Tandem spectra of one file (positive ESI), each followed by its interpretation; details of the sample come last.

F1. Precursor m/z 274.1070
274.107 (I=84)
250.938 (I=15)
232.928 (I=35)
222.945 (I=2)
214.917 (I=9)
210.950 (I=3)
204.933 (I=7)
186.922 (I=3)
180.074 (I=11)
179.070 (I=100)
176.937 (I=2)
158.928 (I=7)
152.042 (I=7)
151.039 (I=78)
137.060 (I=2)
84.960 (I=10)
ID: No annotation. Retention time: 1.4 min.

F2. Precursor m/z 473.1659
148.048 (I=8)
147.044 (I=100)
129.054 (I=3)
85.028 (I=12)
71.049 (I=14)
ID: Composition C21H29O12+; not identified further. Estimated probability 1.00. Retention time: 1.6 min.
Assigned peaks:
  71.049 C4H7O+
  85.028 C4H5O2+
  147.044 C9H7O2+

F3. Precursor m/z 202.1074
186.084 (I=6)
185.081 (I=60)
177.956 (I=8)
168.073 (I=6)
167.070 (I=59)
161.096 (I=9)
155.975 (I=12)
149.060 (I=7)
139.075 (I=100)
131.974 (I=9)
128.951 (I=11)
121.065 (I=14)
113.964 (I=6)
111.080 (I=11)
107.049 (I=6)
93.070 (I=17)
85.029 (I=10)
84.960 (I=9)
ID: Ion C9H16NO4+, likely [M+NH4]+ of C9H12O4; structure open. Estimated probability 0.95. Retention time: 0.9 min.
Ranked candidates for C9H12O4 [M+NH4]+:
  6-(5-oxooxolan-2-yl)oxan-2-one, O=C1CCCC(C2CCC(=O)O2)O1 (0.07)
  CC1(C2CCC(=O)O2)CCC(=O)O1 (in silico) (0.03)
  not listed (0.90)
Assigned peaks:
  85.029 C4H5O2+ loss of C5H11NO2
  93.070 C7H9+ loss of C2H7NO4
  107.049 C7H7O+ loss of C2H9NO3
  111.080 C7H11O+ loss of C2H5NO3
  121.065 C8H9O+ loss of CH7NO3
  139.075 C8H11O2+ loss of CH5NO2
  149.060 C9H9O2+ loss of 2 H2O + NH3
  167.070 C9H11O3+ loss of H2O + NH3
  185.081 C9H13O4+ loss of NH3

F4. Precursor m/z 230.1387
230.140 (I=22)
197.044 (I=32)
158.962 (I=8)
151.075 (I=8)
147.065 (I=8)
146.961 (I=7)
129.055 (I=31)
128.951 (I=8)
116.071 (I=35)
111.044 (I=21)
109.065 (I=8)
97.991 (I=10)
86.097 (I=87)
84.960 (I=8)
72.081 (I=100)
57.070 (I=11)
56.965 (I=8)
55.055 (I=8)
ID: Composition C11H20NO4+; not identified further. Estimated probability 0.97. Retention time: 0.9 min.
Assigned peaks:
  55.055 C4H7+ loss of C7H13NO4
  57.070 C4H9+ loss of C7H11NO4
  109.065 C7H9O+ loss of C4H11NO3
  111.044 C6H7O2+ loss of C5H13NO2
  129.055 C6H9O3+ loss of C5H11NO
  147.065 C6H11O4+ loss of C5H9N
  151.075 C9H11O2+ loss of C2H9NO2
  230.140 C11H20NO4+ (precursor)

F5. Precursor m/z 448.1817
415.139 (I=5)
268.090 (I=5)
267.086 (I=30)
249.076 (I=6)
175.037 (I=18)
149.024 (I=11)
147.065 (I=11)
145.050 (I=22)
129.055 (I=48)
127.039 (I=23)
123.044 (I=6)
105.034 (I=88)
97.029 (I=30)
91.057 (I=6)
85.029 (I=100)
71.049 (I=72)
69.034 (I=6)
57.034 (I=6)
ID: Ion C19H30NO11+, likely [M+NH4]+ of C19H26O11; structure open. Estimated probability 0.97. Retention time: 1.7 min.
Assigned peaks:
  57.034 C3H5O+
  69.034 C4H5O+
  71.049 C4H7O+
  85.029 C4H5O2+
  97.029 C5H5O2+
  105.034 C7H5O+
  123.044 C7H7O2+
  127.039 C6H7O3+
  129.055 C6H9O3+
  145.050 C6H9O4+
  147.065 C6H11O4+
  149.024 C8H5O3+
  267.086 C13H15O6+ loss of C6H15NO5

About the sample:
Acquired on: Q Exactive
Preparation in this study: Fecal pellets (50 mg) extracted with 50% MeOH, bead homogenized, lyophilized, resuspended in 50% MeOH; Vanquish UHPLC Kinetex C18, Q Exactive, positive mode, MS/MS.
Material: bedding
Run type: medium control
Data set: ONR RatStudy
Accession: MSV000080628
